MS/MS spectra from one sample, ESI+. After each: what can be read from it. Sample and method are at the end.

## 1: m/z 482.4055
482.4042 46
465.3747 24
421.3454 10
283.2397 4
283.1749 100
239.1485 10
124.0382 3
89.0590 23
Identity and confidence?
C25H56NO7+; most likely C25H52O7 as [M+NH4]+. No structure assigned. Likely class: Organooxygen compounds. Estimated probability 0.90. Retention time: 8.3 min.
Candidates for C25H52O7 [M+NH4]+, with the chance of each: CCCCCCCCCCCCCOCCOCCOCCOCCOCCOCCO (0.22) | CCCCCCCCCCCC(C)OCCOCCOCCOCCOCCOCCO (in silico) (0.10) | not listed (0.68)
Peak formulas, by exact mass: m/z 239.1485 C10H23O6+ | m/z 283.1749 C12H27O7+ (loss of C13H29N) | m/z 465.3747 C25H53O7+ (loss of NH3) | m/z 482.4042 C25H56NO7+ (precursor)

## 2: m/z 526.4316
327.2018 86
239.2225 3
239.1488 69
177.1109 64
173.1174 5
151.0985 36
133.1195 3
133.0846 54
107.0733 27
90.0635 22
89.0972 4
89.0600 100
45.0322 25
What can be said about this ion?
The ion is C27H60NO8+. Likely class: Organooxygen compounds. Estimated probability 0.99. Retention time: 8.4 min.
Peak formulas, by exact mass: m/z 45.0322 C2H5O+ | m/z 151.0985 C9H13NO+• | m/z 173.1174 C9H17O3+ | m/z 239.1488 C10H23O6+ | m/z 327.2018 C14H31O8+ (loss of C13H29N)

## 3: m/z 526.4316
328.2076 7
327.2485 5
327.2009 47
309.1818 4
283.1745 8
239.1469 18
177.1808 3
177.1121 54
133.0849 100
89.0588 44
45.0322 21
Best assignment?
C27H60NO8+; most likely C27H56O8 as [M+NH4]+. No structure assigned. Likely class: Organooxygen compounds. Estimated probability 0.96. Retention time: 8.4 min.
Candidates for C27H56O8 [M+NH4]+, with the chance of each: CCCCCCCCCCCCCOCCOCCOCCOCCOCCOCCOCCO (0.19) | CCCCCCCCCCCC(C)OCCOCCOCCOCCOCCOCCOCCO (in silico) (0.10) | not listed (0.71)
Peak formulas, by exact mass: m/z 239.1469 C10H23O6+ | m/z 283.1745 C12H27O7+ | m/z 327.2009 C14H31O8+ (loss of C13H29N)

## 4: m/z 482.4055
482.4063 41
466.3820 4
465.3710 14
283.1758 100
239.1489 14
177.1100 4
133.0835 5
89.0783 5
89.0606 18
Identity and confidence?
C25H56NO7+; most likely C25H52O7 as [M+NH4]+. No structure assigned. Estimated probability 0.93. Retention time: 8.4 min.
Candidates for C25H52O7 [M+NH4]+, with the chance of each: CCCCCCCCCCCCCOCCOCCOCCOCCOCCOCCO (0.12) | CCCCCCCCCCCC(C)OCCOCCOCCOCCOCCOCCO (in silico) (0.10) | not listed (0.78)
Peak formulas, by exact mass: m/z 239.1489 C10H23O6+ | m/z 283.1758 C12H27O7+ (loss of C13H29N) | m/z 482.4063 C25H56NO7+ (precursor)

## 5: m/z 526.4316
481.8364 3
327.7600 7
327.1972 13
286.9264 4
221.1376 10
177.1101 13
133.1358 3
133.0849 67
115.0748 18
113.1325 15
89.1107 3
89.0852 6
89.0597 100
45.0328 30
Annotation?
C27H60NO8+; most likely C27H56O8 as [M+NH4]+. No structure assigned. Likely class: Organooxygen compounds. Estimated probability 0.94. Retention time: 8.4 min.
Candidates for C27H56O8 [M+NH4]+, with the chance of each: CCCCCCCCCCCCCOCCOCCOCCOCCOCCOCCOCCO (0.19) | CCCCCCCCCCCC(C)OCCOCCOCCOCCOCCOCCOCCO (in silico) (0.10) | not listed (0.71)
Peak formulas, by exact mass: m/z 45.0328 C2H5O+ | m/z 113.1325 C8H17+ | m/z 115.0748 C6H11O2+

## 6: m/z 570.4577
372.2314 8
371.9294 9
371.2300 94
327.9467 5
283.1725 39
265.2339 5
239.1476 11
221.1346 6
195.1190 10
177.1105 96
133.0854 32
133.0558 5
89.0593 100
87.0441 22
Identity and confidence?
C29H64NO9+; most likely C29H60O9 as [M+NH4]+. No structure assigned. Likely class: Organooxygen compounds. Estimated probability 0.91. Retention time: 8.7 min.
Candidates for C29H60O9 [M+NH4]+, with the chance of each: CCCCCCCCCCCC(C)OCCOCCOCCOCCOCCOCCOCCOCCO (0.26) | CCCCCCCCCCCCCOCCOCCOCCOCCOCCOCCOCCOCCO (0.14) | CCCCCCCCCCC(CC)OCCOCCOCCOCCOCCOCCOCCOCCO (in silico) (0.04) | CCCCCCC(CCCCCC)OCCOCCOCCOCCOCCOCCOCCOCCO (in silico) (0.03) | not listed (0.53)
Peak formulas, by exact mass: m/z 87.0441 C4H7O2+ | m/z 89.0593 C4H9O2+ | m/z 133.0854 C6H13O3+ | m/z 177.1105 C8H17O4+ | m/z 239.1476 C10H23O6+ | m/z 283.1725 C12H27O7+

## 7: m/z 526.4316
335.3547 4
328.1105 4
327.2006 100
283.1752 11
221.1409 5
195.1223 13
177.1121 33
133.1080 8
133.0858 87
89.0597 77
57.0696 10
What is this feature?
C27H60NO8+; most likely C27H56O8 as [M+NH4]+. No structure assigned. Likely class: Organooxygen compounds. Estimated probability 0.97. Retention time: 8.8 min.
Candidates for C27H56O8 [M+NH4]+, with the chance of each: CCCCCCCCCCCCCOCCOCCOCCOCCOCCOCCOCCO (0.19) | CCCCCCCCCCCC(C)OCCOCCOCCOCCOCCOCCOCCO (in silico) (0.10) | not listed (0.71)
Peak formulas, by exact mass: m/z 57.0696 C4H9+ | m/z 195.1223 C8H19O5+ | m/z 283.1752 C12H27O7+ | m/z 327.2006 C14H31O8+ (loss of C13H29N)

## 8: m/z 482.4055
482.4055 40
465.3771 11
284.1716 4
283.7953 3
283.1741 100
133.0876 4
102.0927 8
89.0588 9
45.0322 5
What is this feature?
C25H56NO7+; most likely C25H52O7 as [M+NH4]+. No structure assigned. Likely class: Organooxygen compounds. Estimated probability 0.95. Retention time: 8.9 min.
Candidates for C25H52O7 [M+NH4]+, with the chance of each: CCCCCCCCCCCCCOCCOCCOCCOCCOCCOCCO (0.30) | CCCCCCCCCCCC(C)OCCOCCOCCOCCOCCOCCO (in silico) (0.06) | CCCCCCC(CCCCC)COCCOCCOCCOCCOCCOCCO (0.03) | not listed (0.61)
Peak formulas, by exact mass: m/z 45.0322 C2H5O+ | m/z 283.1741 C12H27O7+ (loss of C13H29N) | m/z 284.1716 C11H26NO7+ (loss of C14H30) | m/z 465.3771 C25H53O7+ (loss of NH3) | m/z 482.4055 C25H56NO7+ (precursor)

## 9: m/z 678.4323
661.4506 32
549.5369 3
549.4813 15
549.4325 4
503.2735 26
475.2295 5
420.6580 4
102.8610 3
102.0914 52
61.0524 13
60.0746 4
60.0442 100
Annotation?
No annotation. Retention time: 8.9 min.

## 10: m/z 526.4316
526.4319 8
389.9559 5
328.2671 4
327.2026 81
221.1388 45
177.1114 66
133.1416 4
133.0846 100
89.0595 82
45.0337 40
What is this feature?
C27H60NO8+; most likely C27H56O8 as [M+NH4]+. No structure assigned. Likely class: Organooxygen compounds. Estimated probability 0.96. Retention time: 8.9 min.
Candidates for C27H56O8 [M+NH4]+, with the chance of each: CCCCCCCCCCCCCOCCOCCOCCOCCOCCOCCOCCO (0.19) | CCCCCCCCCCCC(C)OCCOCCOCCOCCOCCOCCOCCO (in silico) (0.10) | not listed (0.71)
Peak formulas, by exact mass: m/z 45.0337 C2H5O+ | m/z 327.2026 C14H31O8+ (loss of C13H29N) | m/z 526.4319 C27H60NO8+ (precursor)

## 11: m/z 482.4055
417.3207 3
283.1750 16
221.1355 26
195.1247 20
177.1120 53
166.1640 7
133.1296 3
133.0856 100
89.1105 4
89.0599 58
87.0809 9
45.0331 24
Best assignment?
The ion is C25H56NO7+. Estimated probability 1.00. Retention time: 9.0 min.
Peak formulas, by exact mass: m/z 45.0331 C2H5O+ | m/z 87.0809 C5H11O+ | m/z 195.1247 C11H17NO2+• | m/z 283.1750 C12H27O7+ (loss of C13H29N)

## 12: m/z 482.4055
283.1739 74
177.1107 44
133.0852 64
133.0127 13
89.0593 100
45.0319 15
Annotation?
C25H56NO7+; most likely C25H52O7 as [M+NH4]+. No structure assigned. Likely class: Organooxygen compounds. Estimated probability 0.92. Retention time: 9.1 min.
Candidates for C25H52O7 [M+NH4]+, with the chance of each: CCCCCCCCCCCCCOCCOCCOCCOCCOCCOCCO (0.28) | CCCCCCCCCCCC(C)OCCOCCOCCOCCOCCOCCO (in silico) (0.06) | not listed (0.66)
Peak formulas, by exact mass: m/z 133.0127 C4H5O5+ | m/z 283.1739 C12H27O7+ (loss of C13H29N)

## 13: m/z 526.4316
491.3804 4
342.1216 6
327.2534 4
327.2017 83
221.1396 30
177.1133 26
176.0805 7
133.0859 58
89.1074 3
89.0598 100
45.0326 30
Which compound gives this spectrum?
The ion is C27H60NO8+. Likely class: Organooxygen compounds. Estimated probability 0.99. Retention time: 9.1 min.
Peak formulas, by exact mass: m/z 45.0326 C2H5O+ | m/z 327.2017 C14H31O8+ (loss of C13H29N)

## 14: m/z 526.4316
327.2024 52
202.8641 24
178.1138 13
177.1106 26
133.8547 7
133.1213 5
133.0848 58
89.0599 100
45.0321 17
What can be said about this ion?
C27H60NO8+; most likely C27H56O8 as [M+NH4]+. No structure assigned. Likely class: Organooxygen compounds. Estimated probability 0.96. Retention time: 9.2 min.
Candidates for C27H56O8 [M+NH4]+, with the chance of each: CCCCCCCCCCCCCOCCOCCOCCOCCOCCOCCOCCO (0.19) | CCCCCCCCCCCC(C)OCCOCCOCCOCCOCCOCCOCCO (in silico) (0.10) | not listed (0.71)
Peak formulas, by exact mass: m/z 133.1213 C7H17O2+ | m/z 327.2024 C14H31O8+ (loss of C13H29N)

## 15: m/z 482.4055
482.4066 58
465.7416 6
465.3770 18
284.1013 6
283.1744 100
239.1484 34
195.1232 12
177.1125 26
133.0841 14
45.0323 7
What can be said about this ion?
C25H56NO7+; most likely C25H52O7 as [M+NH4]+. No structure assigned. Likely class: Organooxygen compounds. Estimated probability 0.91. Retention time: 9.3 min.
Candidates for C25H52O7 [M+NH4]+, with the chance of each: CCCCCCCCCCCCCOCCOCCOCCOCCOCCOCCO (0.22) | CCCCCCCCCCCC(C)OCCOCCOCCOCCOCCOCCO (in silico) (0.10) | not listed (0.68)
Peak formulas, by exact mass: m/z 45.0323 C2H5O+ | m/z 195.1232 C8H19O5+ | m/z 239.1484 C10H23O6+ | m/z 283.1744 C12H27O7+ (loss of C13H29N) | m/z 465.3770 C25H53O7+ (loss of NH3) | m/z 482.4066 C25H56NO7+ (precursor)

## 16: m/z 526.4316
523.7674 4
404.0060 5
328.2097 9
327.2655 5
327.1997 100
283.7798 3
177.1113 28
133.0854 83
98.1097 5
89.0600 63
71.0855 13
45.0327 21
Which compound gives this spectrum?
C27H60NO8+; most likely C27H56O8 as [M+NH4]+. No structure assigned. Likely class: Organooxygen compounds. Estimated probability 0.95. Retention time: 9.4 min.
Candidates for C27H56O8 [M+NH4]+, with the chance of each: CCCCCCCCCCCCCOCCOCCOCCOCCOCCOCCOCCO (0.19) | CCCCCCCCCCCC(C)OCCOCCOCCOCCOCCOCCOCCO (in silico) (0.10) | not listed (0.71)
Peak formulas, by exact mass: m/z 45.0327 C2H5O+ | m/z 71.0855 C5H11+ | m/z 327.1997 C14H31O8+ (loss of C13H29N)

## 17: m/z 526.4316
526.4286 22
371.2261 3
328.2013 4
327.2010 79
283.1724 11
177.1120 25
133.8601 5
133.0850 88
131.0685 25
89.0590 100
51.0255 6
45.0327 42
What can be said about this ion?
C27H60NO8+; most likely C27H56O8 as [M+NH4]+. No structure assigned. Likely class: Organooxygen compounds. Estimated probability 0.96. Retention time: 9.4 min.
Candidates for C27H56O8 [M+NH4]+, with the chance of each: CCCCCCCCCCCCCOCCOCCOCCOCCOCCOCCOCCO (0.19) | CCCCCCCCCCCC(C)OCCOCCOCCOCCOCCOCCOCCO (in silico) (0.10) | not listed (0.71)
Peak formulas, by exact mass: m/z 45.0327 C2H5O+ | m/z 283.1724 C12H27O7+ | m/z 327.2010 C14H31O8+ (loss of C13H29N) | m/z 526.4286 C27H60NO8+ (precursor)

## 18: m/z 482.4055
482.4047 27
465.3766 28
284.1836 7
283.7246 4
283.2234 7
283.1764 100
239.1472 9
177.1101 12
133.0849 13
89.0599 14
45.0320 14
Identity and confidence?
C25H56NO7+; most likely C25H52O7 as [M+NH4]+. No structure assigned. Likely class: Organooxygen compounds. Estimated probability 0.92. Retention time: 9.4 min.
Candidates for C25H52O7 [M+NH4]+, with the chance of each: CCCCCCCCCCCCCOCCOCCOCCOCCOCCOCCO (0.22) | CCCCCCCCCCCC(C)OCCOCCOCCOCCOCCOCCO (in silico) (0.10) | not listed (0.68)
Peak formulas, by exact mass: m/z 239.1472 C10H23O6+ | m/z 283.1764 C12H27O7+ (loss of C13H29N) | m/z 465.3766 C25H53O7+ (loss of NH3) | m/z 482.4047 C25H56NO7+ (precursor)

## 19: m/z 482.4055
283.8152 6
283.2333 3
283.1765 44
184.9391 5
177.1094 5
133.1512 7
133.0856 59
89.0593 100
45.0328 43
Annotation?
C25H56NO7+; most likely C25H52O7 as [M+NH4]+. No structure assigned. Likely class: Organooxygen compounds. Estimated probability 0.96. Retention time: 9.5 min.
Candidates for C25H52O7 [M+NH4]+, with the chance of each: CCCCCCCCCCCCCOCCOCCOCCOCCOCCOCCO (0.50) | not listed (0.50)
Peak formulas, by exact mass: m/z 45.0328 C2H5O+ | m/z 283.1765 C12H27O7+ (loss of C13H29N)

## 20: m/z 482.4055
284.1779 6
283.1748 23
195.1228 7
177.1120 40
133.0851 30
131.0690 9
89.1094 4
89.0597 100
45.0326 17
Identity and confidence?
C25H56NO7+; most likely C25H52O7 as [M+NH4]+. No structure assigned. Likely class: Organooxygen compounds. Estimated probability 0.90. Retention time: 9.5 min.
Candidates for C25H52O7 [M+NH4]+, with the chance of each: CCCCCCCCCCCCCOCCOCCOCCOCCOCCOCCO (0.28) | CCCCCCCCCCCC(C)OCCOCCOCCOCCOCCOCCO (in silico) (0.06) | not listed (0.66)
Peak formulas, by exact mass: m/z 45.0326 C2H5O+ | m/z 131.0690 C6H11O3+ | m/z 195.1228 C8H19O5+ | m/z 283.1748 C12H27O7+ (loss of C13H29N)

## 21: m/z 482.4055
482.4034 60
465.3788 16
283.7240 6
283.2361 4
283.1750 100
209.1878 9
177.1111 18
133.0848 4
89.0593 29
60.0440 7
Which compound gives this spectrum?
C25H56NO7+; most likely C25H52O7 as [M+NH4]+. No structure assigned. Estimated probability 0.91. Retention time: 9.6 min.
Candidates for C25H52O7 [M+NH4]+, with the chance of each: CCCCCCCCCCCCCOCCOCCOCCOCCOCCOCCO (0.22) | CCCCCCCCCCCC(C)OCCOCCOCCOCCOCCOCCO (in silico) (0.10) | not listed (0.68)
Peak formulas, by exact mass: m/z 283.1750 C12H27O7+ (loss of C13H29N) | m/z 465.3788 C25H53O7+ (loss of NH3) | m/z 482.4034 C25H56NO7+ (precursor)

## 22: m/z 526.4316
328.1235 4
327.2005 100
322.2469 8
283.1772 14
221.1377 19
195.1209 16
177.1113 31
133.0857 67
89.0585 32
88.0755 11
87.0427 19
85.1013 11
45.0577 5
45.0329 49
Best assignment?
C27H60NO8+; most likely C27H56O8 as [M+NH4]+. No structure assigned. Likely class: Organooxygen compounds. Estimated probability 0.93. Retention time: 9.6 min.
Candidates for C27H56O8 [M+NH4]+, with the chance of each: CCCCCCCC(CCCCC)OCCOCCOCCOCCOCCOCCOCCO (0.05) | CCCCCCCCCCCC(C)OCCOCCOCCOCCOCCOCCOCCO (in silico) (0.05) | not listed (0.90)
Peak formulas, by exact mass: m/z 45.0329 C2H5O+ | m/z 85.1013 C6H13+ | m/z 87.0427 C4H7O2+ | m/z 195.1209 C8H19O5+ | m/z 327.2005 C14H31O8+ (loss of C13H29N)

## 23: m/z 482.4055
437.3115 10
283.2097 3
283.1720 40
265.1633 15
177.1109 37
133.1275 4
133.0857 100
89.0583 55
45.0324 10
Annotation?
C25H56NO7+; most likely C25H52O7 as [M+NH4]+. No structure assigned. Likely class: Organooxygen compounds. Estimated probability 0.91. Retention time: 9.6 min.
Candidates for C25H52O7 [M+NH4]+, with the chance of each: CCCCCCCCCCCCCOCCOCCOCCOCCOCCOCCO (0.28) | CCCCCCCCCCCC(C)OCCOCCOCCOCCOCCOCCO (in silico) (0.06) | not listed (0.66)
Peak formulas, by exact mass: m/z 45.0324 C2H5O+ | m/z 265.1633 C12H25O6+

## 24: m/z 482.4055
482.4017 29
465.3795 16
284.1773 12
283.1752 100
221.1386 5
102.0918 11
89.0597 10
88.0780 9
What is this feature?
C25H56NO7+; most likely C25H52O7 as [M+NH4]+. No structure assigned. Likely class: Organooxygen compounds. Estimated probability 0.94. Retention time: 9.7 min.
Candidates for C25H52O7 [M+NH4]+, with the chance of each: CCCCCCCCCCCCCOCCOCCOCCOCCOCCOCCO (0.30) | CCCCCCCCCCCC(C)OCCOCCOCCOCCOCCOCCO (in silico) (0.06) | CCCCCCC(CCCCC)COCCOCCOCCOCCOCCOCCO (0.03) | not listed (0.61)
Peak formulas, by exact mass: m/z 283.1752 C12H27O7+ (loss of C13H29N) | m/z 465.3795 C25H53O7+ (loss of NH3) | m/z 482.4017 C25H56NO7+ (precursor)

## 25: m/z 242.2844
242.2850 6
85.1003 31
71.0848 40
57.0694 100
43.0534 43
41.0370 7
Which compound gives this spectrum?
The ion is C16H36N+. Likely class: Organonitrogen compounds. Estimated probability 1.00. Retention time: 9.8 min.
Peak formulas, by exact mass: m/z 43.0534 C3H7+ (loss of C13H29N) | m/z 57.0694 C4H9+ (loss of C12H27N) | m/z 71.0848 C5H11+ (loss of C11H25N) | m/z 85.1003 C6H13+ (loss of C10H23N) | m/z 242.2850 C16H36N+ (precursor)

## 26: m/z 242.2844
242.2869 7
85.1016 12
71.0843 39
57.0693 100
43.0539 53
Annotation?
The ion is C16H36N+. Estimated probability 1.00. Retention time: 9.8 min.
Peak formulas, by exact mass: m/z 43.0539 C3H7+ (loss of C13H29N) | m/z 57.0693 C4H9+ (loss of C12H27N) | m/z 71.0843 C5H11+ (loss of C11H25N) | m/z 85.1016 C6H13+ (loss of C10H23N)

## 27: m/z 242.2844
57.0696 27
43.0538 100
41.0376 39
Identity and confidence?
The ion is C16H36N+. Likely class: Organonitrogen compounds. Estimated probability 1.00. Retention time: 9.8 min.
Peak formulas, by exact mass: m/z 41.0376 C3H5+ | m/z 43.0538 C3H7+ (loss of C13H29N) | m/z 57.0696 C4H9+ (loss of C12H27N)

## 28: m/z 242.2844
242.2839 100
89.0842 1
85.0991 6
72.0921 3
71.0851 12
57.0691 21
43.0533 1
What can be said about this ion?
The ion is C16H36N+. Likely class: Organonitrogen compounds. Estimated probability 1.00. Retention time: 9.8 min.
Peak formulas, by exact mass: m/z 57.0691 C4H9+ (loss of C12H27N) | m/z 71.0851 C5H11+ (loss of C11H25N) | m/z 242.2839 C16H36N+ (precursor)

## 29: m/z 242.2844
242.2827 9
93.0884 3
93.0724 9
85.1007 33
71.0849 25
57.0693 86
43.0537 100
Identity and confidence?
The ion is C16H36N+. Likely class: Organonitrogen compounds. Estimated probability 1.00. Retention time: 9.8 min.
Peak formulas, by exact mass: m/z 43.0537 C3H7+ (loss of C13H29N) | m/z 57.0693 C4H9+ (loss of C12H27N) | m/z 71.0849 C5H11+ (loss of C11H25N) | m/z 85.1007 C6H13+ (loss of C10H23N) | m/z 242.2827 C16H36N+ (precursor)

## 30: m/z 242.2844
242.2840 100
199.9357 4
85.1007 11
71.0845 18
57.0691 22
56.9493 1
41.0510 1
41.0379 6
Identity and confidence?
The ion is C16H36N+. Likely class: Organonitrogen compounds. Estimated probability 1.00. Retention time: 9.9 min.
Peak formulas, by exact mass: m/z 41.0379 C3H5+ | m/z 57.0691 C4H9+ (loss of C12H27N) | m/z 71.0845 C5H11+ (loss of C11H25N) | m/z 85.1007 C6H13+ (loss of C10H23N) | m/z 242.2840 C16H36N+ (precursor)

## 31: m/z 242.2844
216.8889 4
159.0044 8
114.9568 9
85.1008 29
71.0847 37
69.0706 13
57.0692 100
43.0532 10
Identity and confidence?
The ion is C16H36N+. Likely class: Organonitrogen compounds. Estimated probability 1.00. Retention time: 9.9 min.
Peak formulas, by exact mass: m/z 43.0532 C3H7+ (loss of C13H29N) | m/z 57.0692 C4H9+ (loss of C12H27N) | m/z 69.0706 C5H9+ (loss of C11H27N) | m/z 71.0847 C5H11+ (loss of C11H25N) | m/z 85.1008 C6H13+ (loss of C10H23N)

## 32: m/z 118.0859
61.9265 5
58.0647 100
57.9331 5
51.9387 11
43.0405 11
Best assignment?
The ion is C5H12NO2+. Estimated probability 0.99. Retention time: 9.9 min.
Peak formulas, by exact mass: m/z 58.0647 C3H8N+ (loss of C2H4O2)

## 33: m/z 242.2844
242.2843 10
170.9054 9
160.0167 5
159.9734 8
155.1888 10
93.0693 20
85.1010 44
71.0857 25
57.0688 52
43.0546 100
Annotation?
The ion is C16H36N+. Estimated probability 1.00. Retention time: 9.9 min.
Peak formulas, by exact mass: m/z 43.0546 C3H7+ (loss of C13H29N) | m/z 57.0688 C4H9+ (loss of C12H27N) | m/z 71.0857 C5H11+ (loss of C11H25N) | m/z 85.1010 C6H13+ (loss of C10H23N) | m/z 242.2843 C16H36N+ (precursor)

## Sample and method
Source: Thapsia garganica
Preparation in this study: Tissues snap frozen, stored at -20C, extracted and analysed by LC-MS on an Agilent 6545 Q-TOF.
Title: Thapsia Chemical Defense
